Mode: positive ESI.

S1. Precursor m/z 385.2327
112.0749 2
114.0907 35 C6H12NO+
130.0858 5 C6H12NO2+
222.1114 3
224.1269 2
225.1597 4 C12H21N2O2+ (C7H12O4 lost)
226.1429 100 C12H20NO3+ (C7H13NO3 lost)
240.1224 3
243.1695 14 C12H23N2O3+ (C7H10O3 lost)
258.1690 5 C13H24NO4+ (C6H9NO2 lost)
335.1944 2
353.2056 16 C18H29N2O5+ (CH4O lost)
367.2210 8 C19H31N2O5+ (H2O lost)
385.2324 24 C19H33N2O6+ precursor
What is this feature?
Ion formula probably C19H33N2O6+. Estimated probability 0.67. Elutes at 264 s.

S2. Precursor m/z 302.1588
111.0437 100 C6H7O2+ (C8H17NO4 lost)
114.0909 29 C6H12NO+ (C8H12O5 lost)
115.0750 5 C6H11O2+ (C8H13NO4 lost)
115.0943 15
128.0703 70 C6H10NO2+ (C8H14O4 lost)
129.0543 9 C6H9O3+ (C8H15NO3 lost)
131.0698 4 C6H11O3+ (C8H13NO3 lost)
143.0699 35 C7H11O3+ (C7H13NO3 lost)
146.1171 5 C7H16NO2+ (C7H8O4 lost)
160.0965 32 C7H14NO3+ (C7H10O3 lost)
161.0805 18 C7H13O4+ (C7H11NO2 lost)
238.1069 44 C12H16NO4+ (C2H8O2 lost)
243.1780 5
270.1332 21 C13H20NO5+ (CH4O lost)
Identity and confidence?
C14H24NO6+; most likely C14H23NO6 as [M+H]+. No structure assigned. Estimated probability 0.93. Elutes at 266 s.

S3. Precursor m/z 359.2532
114.0910 74 C6H12NO+
115.0750 9 C6H11O2+
146.1173 21 C7H16NO2+
200.1278 69 C10H18NO3+ (C8H17NO2 lost)
227.1751 14 C12H23N2O2+ (C6H12O3 lost)
228.0783 16
242.1747 58 C13H24NO3+ (C5H11NO2 lost)
246.1695 11 C12H24NO4+ (C6H11NO lost)
259.2012 100 C13H27N2O3+ (C5H8O2 lost)
260.2045 15
327.2274 32 C17H31N2O4+ (CH4O lost)
341.2430 76 C18H33N2O4+ (H2O lost)
342.2285 17
359.2532 57 C18H35N2O5+ precursor
Annotation?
C18H35N2O5+; most likely C18H34N2O5 as [M+H]+. No structure assigned. Class: Fatty Acyls. Estimated probability 0.91. Elutes at 268 s.

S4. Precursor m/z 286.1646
96.0804 6 C6H10N+ (C8H14O5 lost)
113.0593 3
114.0909 100 C6H12NO+ (C8H12O4 lost)
115.0750 3
129.0906 6 C7H13O2+ (C7H11NO3 lost)
146.1171 7 C7H16NO2+ (C7H8O3 lost)
158.0807 3
204.1007 3
212.1277 5 C11H18NO3+ (C3H6O2 lost)
222.1120 9 C12H16NO3+ (C2H8O2 lost)
226.1434 4
236.1275 3
254.1381 13 C13H20NO4+ (CH4O lost)
286.1633 16 C14H24NO5+ precursor
What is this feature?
C14H24NO5+; most likely C14H23NO5 as [M+H]+. No structure assigned. Estimated probability 0.70. Elutes at 271 s.

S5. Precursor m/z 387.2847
114.0910 7 C6H12NO+
115.0942 1
129.0907 1 C7H13O2+
146.1173 3 C7H16NO2+
192.1380 2 C12H18NO+ (C8H21NO4 lost)
210.1485 7 C12H20NO2+ (C8H19NO3 lost)
211.1519 1
228.1592 2 C12H22NO3+ (C8H17NO2 lost)
229.1625 1
242.1747 19 C13H24NO3+ (C7H15NO2 lost)
243.1781 3
355.2584 1
369.2747 1 C20H37N2O4+ (H2O lost)
387.2846 100 C20H39N2O5+ precursor
Identity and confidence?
C20H39N2O5+; most likely C20H38N2O5 as [M+H]+. No structure assigned. Class: Fatty Acyls. Estimated probability 0.75. Elutes at 272 s.
Candidates for C20H38N2O5 [M+H]+, with the chance of each: 0.24 COC(=O)CCCCCNCCCCCC(=O)NCCCCCC(=O)OC (in silico); 0.76 other

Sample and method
Source given for the study: environmental samples
MS platform: Q Exactive
Study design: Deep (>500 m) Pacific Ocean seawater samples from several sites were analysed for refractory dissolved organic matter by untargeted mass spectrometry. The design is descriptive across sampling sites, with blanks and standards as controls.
This injection: material: deep seawater dissolved organic matter; setting: GOSHIP cruise, Pacific, deep water (>500 m)
Project: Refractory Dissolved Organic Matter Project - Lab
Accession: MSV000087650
